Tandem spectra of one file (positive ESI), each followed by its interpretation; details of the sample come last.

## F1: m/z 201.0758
m/z 69.034 (I=1.00) [C4H5O+ loss of C5H8O4] m/z 81.034 (I=0.93) [C5H5O+ loss of C4H8O4] m/z 99.044 (I=0.68) [C5H7O2+ loss of C4H6O3] m/z 97.029 (I=0.53) [C5H5O2+ loss of C4H8O3] m/z 57.034 (I=0.52) [C3H5O+ loss of C6H8O4]
m/z 155.057 (I=0.48) m/z 84.045 (I=0.38) m/z 75.045 (I=0.32) [C3H7O2+ loss of C6H6O3] m/z 71.050 (I=0.31) [C4H7O+ loss of C5H6O4] m/z 153.054 (I=0.28) [C8H9O3+ loss of CH4O2]
m/z 201.078 (I=0.27) [C9H13O5+ (precursor)] m/z 90.055 (I=0.24) m/z 85.029 (I=0.23) [C4H5O2+ loss of C5H8O3] m/z 83.050 (I=0.18) [C5H7O+ loss of C4H6O4] m/z 109.028 (I=0.18) [C6H5O2+ loss of C3H8O3]
m/z 127.039 (I=0.18) [C6H7O3+ loss of C3H6O2] m/z 95.050 (I=0.16) [C6H7O+ loss of C3H6O4] m/z 111.044 (I=0.15) [C6H7O2+ loss of C3H6O3]
ID: Composition C9H13O5+; not identified further. (p = 0.98). tR 50 s.

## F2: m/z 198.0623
m/z 86.035 (I=1.00) m/z 198.062 (I=0.88) [C6H8N5O3+ (precursor)] m/z 152.057 (I=0.83) [C5H6N5O+ loss of CH2O2] m/z 180.052 (I=0.75) [C6H6N5O2+ loss of H2O] m/z 154.072 (I=0.64) [C5H8N5O+ loss of CO2]
m/z 137.046 (I=0.61) [C5H5N4O+ loss of CH3NO2] m/z 142.072 (I=0.54) m/z 156.040 (I=0.38) [C5H6N3O3+ loss of CH2N2] m/z 127.062 (I=0.21) [C4H7N4O+ loss of C2HNO2] m/z 112.051 (I=0.19) [C4H6N3O+ loss of C2H2N2O2]
m/z 110.035 (I=0.17) [C4H4N3O+ loss of C2H4N2O2] m/z 113.035 (I=0.15) [C4H5N2O2+ loss of C2H3N3O] m/z 181.036 (I=0.11) [C6H5N4O3+ loss of NH3] m/z 109.051 (I=0.11) [C4H5N4+ loss of C2H3NO3] m/z 170.067 (I=0.10) [C5H8N5O2+ loss of CO]
m/z 125.046 (I=0.07) [C4H5N4O+ loss of C2H3NO2] m/z 128.046 (I=0.07) [C4H6N3O2+ loss of C2H2N2O] m/z 153.041 (I=0.07) [C5H5N4O2+ loss of CH3NO]
ID: Likely formula C6H7N5O3 ([M+H]+, ion C6H8N5O3+). (p = 0.82). tR 51 s.
Candidates for C6H7N5O3 [M+H]+, with the chance of each: CN1C(=O)NC2=NNC=NC2(O)C1=O 0.10; Nc1nc(=O)c2c([nH]1)NC(O)C(=O)N2 (in silico) 0.07; NC1=NC2=NCC(=O)NC2(O)C(=O)N1 (in silico) 0.05; other 0.78

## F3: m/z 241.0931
m/z 166.049 (I=1.00) [C6H6N4O2+•] m/z 167.056 (I=0.81) [C6H7N4O2+ loss of C3H6O2] m/z 84.045 (I=0.76) [C4H6NO+ loss of C5H7N3O3] m/z 241.094 (I=0.57) [C9H13N4O4+ (precursor)] m/z 198.087 (I=0.56) [C8H12N3O3+ loss of HNCO]
m/z 223.083 (I=0.28) [C9H11N4O3+ loss of H2O] m/z 130.050 (I=0.26) [C5H8NO3+ loss of C4H5N3O] m/z 110.060 (I=0.22) [C6H8NO+ loss of C3H5N3O3] m/z 180.077 (I=0.20) [C8H10N3O2+ loss of CH3NO2] m/z 224.067 (I=0.16) [C9H10N3O4+ loss of NH3]
m/z 142.086 (I=0.12) [C7H12NO2+ loss of C2HN3O2] m/z 134.071 (I=0.12) [C7H8N3+ loss of C2H5NO4] m/z 223.104 (I=0.10) m/z 154.097 (I=0.09) [C7H12N3O+ loss of C2HNO3] m/z 152.082 (I=0.09) [C7H10N3O+ loss of C2H3NO3]
m/z 57.034 (I=0.09) [C3H5O+ loss of C6H8N4O3] m/z 124.051 (I=0.08) [C5H6N3O+ loss of C4H7NO3] m/z 206.057 (I=0.06) [C9H8N3O3+ loss of H2O + NH3]
ID: Likely formula C9H12N4O4 ([M+H]+, ion C9H13N4O4+). (p = 0.94). tR 51 s.
Candidates for C9H12N4O4 [M+H]+, with the chance of each: CC(O)C(O)C1=Nc2c(O)nc(O)nc2NC1 (in silico) 0.10; Cn1c(=O)[nH]c(=O)c2c1ncn2CC(O)CO 0.08; other 0.82

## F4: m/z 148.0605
m/z 84.045 (I=1.00) [C4H6NO+ loss of CH2O2 + H2O] m/z 102.055 (I=0.27) [C4H8NO2+ loss of CH2O2] m/z 130.050 (I=0.12) [C5H8NO3+ loss of H2O] m/z 56.050 (I=0.08) [C3H6N+ loss of C2H4O4] m/z 58.066 (I=0.08)
m/z 102.092 (I=0.06) m/z 74.006 (I=0.05) m/z 130.029 (I=0.05) m/z 74.061 (I=0.04) m/z 120.053 (I=0.03)
m/z 120.012 (I=0.03) m/z 74.024 (I=0.02) m/z 85.029 (I=0.02) [C4H5O2+ loss of CH5NO2] m/z 148.061 (I=0.02) [C5H10NO4+ (precursor)]
ID: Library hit: glutamic acid; C5H9NO4; [M+H]+; C(N)(CCC(=O)O)C(=O)O. Compound class: Organic acids and derivatives / Carboxylic acids and derivatives. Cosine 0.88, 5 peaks. tR 50 s.

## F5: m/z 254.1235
m/z 85.029 (I=1.00) [C4H5O2+ loss of C5H15NO5] m/z 145.050 (I=0.47) [C6H9O4+ loss of C3H11NO3] m/z 127.039 (I=0.35) [C6H7O3+ loss of C3H13NO4] m/z 97.029 (I=0.26) [C5H5O2+ loss of C4H15NO5] m/z 153.055 (I=0.17) [C8H9O3+ loss of CH11NO4]
m/z 69.034 (I=0.13) [C4H5O+ loss of C5H15NO6] m/z 195.113 (I=0.13) m/z 91.040 (I=0.12) [C3H7O3+ loss of C6H13NO4] m/z 109.029 (I=0.11) [C6H5O2+ loss of C3H15NO5] m/z 99.044 (I=0.10) [C5H7O2+ loss of C4H13NO5]
m/z 81.034 (I=0.09) [C5H5O+ loss of C4H15NO6] m/z 197.056 (I=0.08) m/z 61.029 (I=0.08) [C2H5O2+ loss of C7H15NO5] m/z 73.029 (I=0.07) [C3H5O2+ loss of C6H15NO5] m/z 163.060 (I=0.06) [C6H11O5+ loss of C3H9NO2]
m/z 181.134 (I=0.05) m/z 57.034 (I=0.04) [C3H5O+ loss of C6H15NO6] m/z 183.065 (I=0.04) [C9H11O4+ loss of H9NO3]
ID: Likely formula C9H16O7 ([M+NH4]+, ion C9H20NO7+). Likely class: Organooxygen compounds. (p = 0.96). tR 50 s.
Candidates for C9H16O7 [M+NH4]+, with the chance of each: 2-(hydroxymethyl)-6-(oxiran-2-ylmethoxy)oxane-3,4,5-triol, OCC1OC(OCC2CO2)C(O)C(O)C1O 0.08; CC(=O)COC1OC(CO)C(O)C(O)C1O 0.06; OCC1OC(OC2COC2)C(O)C(O)C1O (in silico) 0.04; other 0.82

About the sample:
Sample origin: Synechococcus elongatus
Acquired on: Q Exactive HF
Preparation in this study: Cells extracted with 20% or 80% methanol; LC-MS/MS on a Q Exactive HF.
Strain: PCC 7942
Extract: 20% methanol
Genotype: cutA deletion
Study: Native metabolomics with CutA (E.coli) and cell extracts
Tags: Native metabolomics, CutA
MassIVE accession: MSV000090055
